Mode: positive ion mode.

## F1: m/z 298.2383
70.066/26,81.906/23,86.096/29,91.889/114,93.070/38,109.065/24,119.086/1000 [C9H11+],121.101/98 [C9H13+],135.116/32,161.097/36,199.148/40,217.159/210 [C15H21O+]
Assignment: Best ion formula, uncertain: C17H32NO3+. (p = 0.84). Retention 7.7 min.

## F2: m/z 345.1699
81.070/185 [C6H9+],235.076/405,235.112/555 [C17H15O+],239.107/187 [C16H15O2+],248.084/224 [C17H12O2+•],257.081/459 [C15H13O4+],258.090/283 [C15H14O4+•],263.107/1000 [C18H15O2+],267.102/488 [C17H15O3+],267.138/222 [C18H19O2+],271.097/271 [C16H15O4+],280.110/181 [C18H16O3+•],281.118/281 [C18H17O3+],283.097/193 [C17H15O4+],286.120/917 [C17H18O4+•],295.133/620 [C19H19O3+],299.128/710 [C18H19O4+],327.160/359 [C20H23O4+]
Assignment: Ion formula C20H25O5+; adduct and structure open. Class: Benzene and substituted derivatives. (p = 1.00). Retention 10.0 min.

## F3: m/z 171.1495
55.055/53 [C4H7+],69.070/20,72.045/480 [C3H6NO+],72.081/17,83.086/129 [C6H11+],89.071/777 [C3H9N2O+],97.008/25,97.101/17,100.112/50 [C6H14N+],107.086/20,111.044/27,125.096/16,130.008/38,148.019/32,171.149/1000 [precursor]
Assignment: Ion C9H19N2O+, likely [M+H]+ of C9H18N2O; structure open. (p = 0.92). Retention 7.1 min.
Chance of each structure for C9H18N2O [M+H]+: 3-Cyclohexyl-1,1-dimethylurea, CN(C)C(=O)NC1CCCCC1, p=0.50; none of these, p=0.50

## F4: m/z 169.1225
67.055/355 [C5H7+],69.070/227 [C5H9+],70.065/141,71.050/405 [C4H7O+],81.070/652 [C6H9+],83.049/99 [C5H7O+],85.065/130 [C5H9O+],91.054/109 [C7H7+],93.070/104 [C7H9+],95.086/116 [C7H11+],105.070/170 [C8H9+],107.086/412 [C8H11+],109.065/1000 [C7H9O+],109.101/697 [C8H13+],123.081/225 [C8H11O+],123.117/277 [C9H15+],133.101/370 [C10H13+],151.112/238 [C10H15O+]
Assignment: Neutral formula C10H18O3 ([M+H-H2O]+); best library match 3-hydroxy-4-decenoic acid, SMILES CCCCCC=CC(O)CC(=O)O. Lipid shorthand: FA 10:1;O. Retention 8.5 min.

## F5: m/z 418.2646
67.055/38,71.086/41 [C5H11+],74.097/53 [C4H12N+],76.022/33,81.070/61 [C6H9+],95.086/73 [C7H11+],109.101/39,122.027/659 [C3H8NO2S+],123.117/29,137.042/101 [C8H9S+],141.127/52 [C9H17O+],155.053/75 [C8H11OS+],169.159/76 [C11H21O+],183.138/1000 [C11H19O2+],251.238/151 [C17H31O+],279.232/131 [C18H31O2+],297.243/110 [C18H33O3+],311.205/41 [C18H31O2S+]
Assignment: Ion C21H40NO5S+, likely [M+H]+ of C21H39NO5S; structure open. (p = 0.91). Retention 9.9 min.

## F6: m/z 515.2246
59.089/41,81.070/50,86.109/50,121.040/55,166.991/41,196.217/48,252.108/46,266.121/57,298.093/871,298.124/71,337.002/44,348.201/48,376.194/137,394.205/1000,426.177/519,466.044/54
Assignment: No confident match or formula. Retention 9.5 min.

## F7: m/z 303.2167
67.055/41 [C5H7+],79.055/44 [C6H7+],81.070/58 [C6H9+],83.086/50 [C6H11+],93.070/99 [C7H9+],95.086/48 [C7H11+],107.086/105 [C8H11+],121.101/238 [C9H13+],133.101/71 [C10H13+],135.117/92 [C10H15+],137.096/87 [C9H13O+],147.117/54 [C11H15+],151.112/73 [C10H15O+],153.091/70 [C9H13O2+],213.164/88 [C16H21+],231.175/95 [C16H23O+],249.185/1000 [C16H25O2+],267.196/116 [C16H27O3+]
Assignment: Ion C16H31O5+, likely [M+H]+ of C16H30O5; structure open. Class: Fatty Acyls. (p = 0.99). Retention 9.3 min.

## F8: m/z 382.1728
59.050/130 [C3H7O+],70.066/35,72.081/45,89.060/106 [C4H9O2+],131.070/1000 [C6H11O3+],145.050/38,183.150/57,203.092/801 [C9H15O5+],275.113/293 [C12H19O7+],293.123/40
Assignment: Ion C15H28NO10+, likely [M+NH4]+ of C15H24O10; structure open. Class: Carboxylic acids and derivatives. (p = 0.92). Retention 7.4 min.
Chance of each structure for C15H24O10 [M+NH4]+: CC(O)C(=O)OC(C)C(=O)OCCCOC(=O)C(C)OC(=O)C(C)O, p=0.35; CC(COC(=O)C(C)OC(=O)C(C)O)OC(=O)C(C)OC(=O)C(C)O (in silico), p=0.09; none of these, p=0.56

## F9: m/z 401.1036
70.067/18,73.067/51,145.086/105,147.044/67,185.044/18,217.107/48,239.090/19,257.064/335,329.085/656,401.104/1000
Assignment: Unknown. Retention 8.0 min.

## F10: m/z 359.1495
137.097/52 [C9H13O+],155.107/51 [C9H15O2+],207.080/59 [C15H11O+],235.076/485,239.107/225 [C16H15O2+],249.091/60 [C17H13O2+],258.089/133 [C15H14O4+•],267.102/1000 [C17H15O3+],268.074/108 [C16H12O4+•],271.097/189 [C16H15O4+],277.086/69 [C18H13O3+],281.081/62 [C17H13O4+],281.118/62 [C18H17O3+],284.105/40,299.128/899 [C18H19O4+],299.162/40,309.112/134 [C19H17O4+],341.138/499 [C20H21O5+]
Assignment: Ion C20H23O6+, likely [M+H]+ of C20H22O6; structure open. (p = 0.97). Retention 10.0 min.
Chance of each structure for C20H22O6 [M+H]+: COc1cc(CC2CO2)cc(-c2cc(CC3CO3)cc(OC)c2O)c1O, p=0.10; COc1cc(C=CCO)cc(-c2cc(C=CCO)cc(OC)c2O)c1O, p=0.10; none of these, p=0.80

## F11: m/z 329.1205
55.055/30,70.066/23,73.065/398 [C4H9O+],89.060/30,145.086/869 [C7H13O3+],167.068/96 [C7H12NaO3+],185.042/833 [C6H10NaO5+],217.107/123 [C10H17O5+],239.089/74 [C10H16NaO5+],257.064/59 [C9H14NaO7+],285.095/56 [C11H18NaO7+],329.121/1000 [precursor]
Assignment: Ion C13H22NaO8+, likely [M+Na]+ of C13H22O8; structure open. (p = 0.93). Retention 6.8 min.

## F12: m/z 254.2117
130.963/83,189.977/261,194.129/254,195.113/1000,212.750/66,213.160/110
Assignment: Unknown. Retention 8.5 min.

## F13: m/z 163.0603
57.070/23,63.045/663 [C2H7O2+],85.028/21,89.060/110 [C4H9O2+],91.039/1000 [C3H7O3+],117.055/23,121.101/20,135.117/29,139.982/42
Assignment: Ion formula C6H11O5+; adduct and structure open. (p = 0.99). Retention 6.7 min.

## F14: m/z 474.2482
61.029/20,61.914/20,69.034/196 [C4H5O+],74.097/25,83.049/39,85.029/45 [C4H5O2+],99.045/26,107.086/42 [C8H11+],111.044/54 [C6H7O2+],119.086/1000 [C9H11+],129.055/117 [C6H9O3+],133.065/294 [C9H9O+],135.081/133 [C9H11O+],147.065/242,149.060/46 [C9H9O2+],248.287/24,316.678/26,429.192/43 [C23H26N4NaO3+]
Assignment: Best formula C25H33N5O3 as [M+Na]+; not identified further. Retention 10.4 min.

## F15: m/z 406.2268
67.055/86 [C5H7+],73.065/812 [C4H9O+],83.049/272 [C5H7O+],107.085/71 [C8H11+],109.101/252 [C8H13+],119.086/73 [C9H11+],122.027/91 [C3H8NO2S+],125.060/444 [C7H9O2+],133.101/234 [C10H13+],137.096/151 [C9H13O+],151.112/171 [C10H15O+],155.107/402 [C9H15O2+],173.118/304 [C9H17O3+],187.133/200 [C10H19O3+],235.170/1000 [C15H23O2+],253.180/595 [C15H25O3+],267.196/93 [C16H27O3+],285.206/183 [C16H29O4+]
Assignment: Ion formula C19H36NO6S+; adduct and structure open. (p = 0.90). Retention 7.5 min.

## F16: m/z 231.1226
63.044/23,69.070/1000 [C5H9+],72.081/29,86.097/30,89.060/111 [C4H9O2+],91.039/49 [C3H7O3+],231.122/108 [precursor]
Assignment: Ion formula C11H19O5+; adduct and structure open. (p = 0.99). Retention 7.7 min.

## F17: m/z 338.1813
69.070/615 [C5H9+],87.081/52 [C5H11O+],89.060/85 [C4H9O2+],91.039/56 [C3H7O3+],117.055/30,159.102/357 [C8H15O3+],231.123/1000 [C11H19O5+]
Assignment: Ion C14H28NO8+, likely [M+NH4]+ of C14H24O8; structure open. Class: Peptidomimetics. (p = 0.99). Retention 7.7 min.

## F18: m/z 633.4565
81.070/55 [C6H9+],93.070/47 [C7H9+],107.086/46 [C8H11+],121.101/114 [C9H13+],133.101/42 [C10H13+],135.117/61 [C10H15+],137.097/50 [C9H13O+],149.132/35,151.112/49 [C10H15O+],155.107/46 [C9H15O2+],173.117/56 [C9H17O3+],195.139/43 [C12H19O2+],213.164/46 [C16H21+],231.175/78 [C16H23O+],249.185/1000 [C16H25O2+],267.196/344 [C16H27O3+],277.216/45 [C18H29O2+],285.206/150 [C16H29O4+]
Assignment: Ion formula C34H65O10+; adduct and structure open. (p = 0.96). Retention 9.3 min.

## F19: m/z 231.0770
72.081/47,83.050/32,86.097/56,130.065/132 [C9H8N+],144.081/21,146.060/42 [C9H8NO+],159.092/227 [C10H11N2+],185.071/1000 [C11H9N2O+],188.072/50 [C11H10NO2+],213.066/30,231.077/698 [precursor]
Assignment: Ion formula C12H11N2O3+; adduct and structure open. (p = 0.99). Retention 7.2 min.

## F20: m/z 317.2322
60.045/166,69.070/241 [C5H9+],81.070/271 [C6H9+],83.086/271 [C6H11+],93.070/170 [C7H9+],95.086/209 [C7H11+],97.101/322 [C7H13+],107.086/185 [C8H11+],121.101/402 [C9H13+],133.101/180 [C10H13+],135.117/164 [C10H15+],137.096/164 [C9H13O+],213.164/178 [C16H21+],231.175/241 [C16H23O+],249.185/1000 [C16H25O2+],263.236/157,281.212/477 [C17H29O3+],299.314/162
Assignment: Ion C17H33O5+, likely [M+H]+ of C17H32O5; structure open. (p = 0.98). Retention 10.8 min.

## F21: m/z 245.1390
70.066/112,79.054/130 [C6H7+],81.070/119 [C6H9+],86.097/95,93.070/199 [C7H9+],107.086/97 [C8H11+],111.117/92 [C8H15+],119.086/93 [C9H11+],120.081/100,121.101/613 [C9H13+],135.117/238 [C10H15+],139.112/300 [C9H15O+],145.101/163 [C11H13+],163.112/438 [C11H15O+],181.122/143 [C11H17O2+],185.117/214 [C10H17O3+],227.128/443 [C12H19O4+],245.139/1000 [precursor]
Assignment: Formula only (level 4): C12H20O5, [M+H]+. Retention 7.1 min.

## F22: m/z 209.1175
67.055/733 [C5H7+],79.054/421 [C6H7+],81.034/753 [C5H5O+],81.070/886 [C6H9+],93.070/499 [C7H9+],95.049/290 [C6H7O+],95.086/383 [C7H11+],105.070/862 [C8H9+],107.049/456 [C7H7O+],107.086/581 [C8H11+],119.086/470 [C9H11+],121.101/673 [C9H13+],135.117/386 [C10H15+],145.101/740 [C11H13+],155.085/281,163.112/1000 [C11H15O+],173.096/369 [C12H13O+],191.107/263 [C12H15O2+]
Assignment: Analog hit: 3a-hydroxy-3,5a,9-trimethyl-2H,3H,3aH,4H,5H,5aH,6H,7H,8H,9bH-naphtho[1,2-b]furan-2-one | CC1=C2C3OC(=O)C(C)C3(O)CCC2(C)CCC1 | [M+H]+ | delta -42.0470 | -C3H6. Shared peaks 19, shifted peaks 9. Ion C12H17O3+, neutral C12H16O3. The scaffold is a hypothesis. Retention 8.4 min.

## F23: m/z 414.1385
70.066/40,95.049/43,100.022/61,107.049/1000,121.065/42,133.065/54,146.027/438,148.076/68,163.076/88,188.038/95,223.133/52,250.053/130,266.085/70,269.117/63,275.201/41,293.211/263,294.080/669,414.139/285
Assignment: No confident match or formula. Retention 9.4 min.

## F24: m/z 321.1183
70.065/38,77.060/248 [C3H9O2+],79.054/27,86.097/37,89.060/418 [C4H9O2+],105.055/1000 [C4H9O3+],120.081/49,131.070/182 [C6H11O3+],145.049/229 [C6H9O4+],149.081/40 [C6H13O4+],177.075/84 [C7H13O5+],182.909/27,217.071/37,239.096/95,247.133/25,257.106/84,275.116/31,303.158/46
Assignment: Best ion formula, uncertain: C13H21O9+. (p = 0.57). Retention 8.3 min.
Chance of each structure for C13H20O9 [M+H]+: COC(=O)C(C)OC(=O)C(C)OC(=O)C(C)OC(=O)C(C)O (in silico), p=0.13; none of these, p=0.87

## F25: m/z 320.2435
81.070/30,93.070/49 [C7H9+],95.086/30,107.086/45 [C8H11+],121.101/133 [C9H13+],131.086/32,133.101/46 [C10H13+],135.117/73 [C10H15+],137.096/60 [C9H13O+],147.117/28,149.096/27,151.112/49 [C10H15O+],153.091/43 [C9H13O2+],213.164/52,231.175/78 [C16H23O+],249.185/1000 [C16H25O2+],267.196/205 [C16H27O3+],285.206/70 [C16H29O4+]
Assignment: Ion C16H34NO5+, likely [M+NH4]+ of C16H30O5; structure open. (p = 0.99). Retention 9.3 min.

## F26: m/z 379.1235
55.055/49 [C4H7+],63.044/50 [C2H7O2+],70.066/31,73.065/297 [C4H9O+],89.060/559 [C4H9O2+],91.039/186 [C3H7O3+],91.888/21,117.055/143 [C5H9O3+],135.065/127 [C5H11O4+],145.050/344 [C6H9O4+],145.086/1000 [C7H13O3+],163.060/127 [C6H11O5+],189.076/48 [C8H13O5+],217.071/180 [C9H13O6+],217.107/110 [C10H17O5+],289.128/204 [C13H21O7+]
Assignment: Ion formula C15H23O11+; adduct and structure open. Another ion of the same compound would help confirm this. (p = 0.91). Retention 8.1 min.

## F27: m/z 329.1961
69.070/231 [C5H9+],81.070/222 [C6H9+],83.086/169 [C6H11+],93.070/326 [C7H9+],95.086/190 [C7H11+],107.086/345 [C8H11+],113.060/326 [C6H9O2+],121.102/150 [C9H13+],133.102/178 [C10H13+],135.117/977 [C10H15+],147.118/186 [C11H15+],153.127/303 [C10H17O+],247.168/223,265.180/214 [C16H25O3+],275.202/242,293.176/617 [C17H25O4+],293.213/396,311.186/1000 [C17H27O5+]
Assignment: Formula only (level 4): ion C17H29O6+; adduct uncertain. Retention 9.0 min.

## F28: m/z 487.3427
69.070/108 [C5H9+],95.086/225 [C7H11+],105.070/60 [C8H9+],107.085/79 [C8H11+],109.101/61 [C8H13+],111.044/59 [C6H7O2+],113.096/1000 [C7H13O+],121.101/97 [C9H13+],123.081/104 [C8H11O+],149.096/98 [C10H13O+],167.107/170 [C10H15O2+],173.133/123 [C13H17+],175.148/66 [C13H19+],185.118/93 [C10H17O3+],269.191/74 [C19H25O+],329.086/81,371.453/62,469.336/137
Assignment: Ion formula C30H47O5+; adduct and structure open. Class: Steroids and steroid derivatives. (p = 1.00). Retention 9.7 min.

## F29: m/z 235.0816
63.045/466 [C2H7O2+],89.060/341 [C4H9O2+],91.039/1000 [C3H7O3+],91.888/73,93.070/38,107.086/35,117.055/252 [C5H9O3+],119.086/59,121.065/70 [C8H9O+],128.023/48,133.102/55,135.065/82 [C5H11O4+],147.117/33,154.131/34,175.112/48,182.126/53,189.128/40,217.123/46
Assignment: Ion C9H15O7+, likely [M+H]+ of C9H14O7; structure open. (p = 0.92). Retention 6.7 min.
Chance of each structure for C9H14O7 [M+H]+: 2-[2-(2-hydroxypropanoyloxy)propanoyloxy]propanoic acid, CC(O)C(=O)OC(C)C(=O)OC(C)C(=O)O, p=0.52; CC(O)C(=O)OC(=O)C(C)OC(=O)C(C)O, p=0.05; COC(=O)COC(=O)C(C)OC(=O)C(C)O, p=0.04; none of these, p=0.39

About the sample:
Organism: Bacteroides thetaiotaomicron
MS platform: Q Exactive
Study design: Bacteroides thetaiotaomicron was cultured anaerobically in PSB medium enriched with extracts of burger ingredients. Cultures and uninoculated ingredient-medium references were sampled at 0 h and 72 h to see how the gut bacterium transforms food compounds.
Time: 72 h
Extract: C18 SPE, methanol-water (1:1)
Strain: VPI-5482
Method: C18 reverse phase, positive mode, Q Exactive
Treatment: Pickles extract
Medium: PSB
Dataset: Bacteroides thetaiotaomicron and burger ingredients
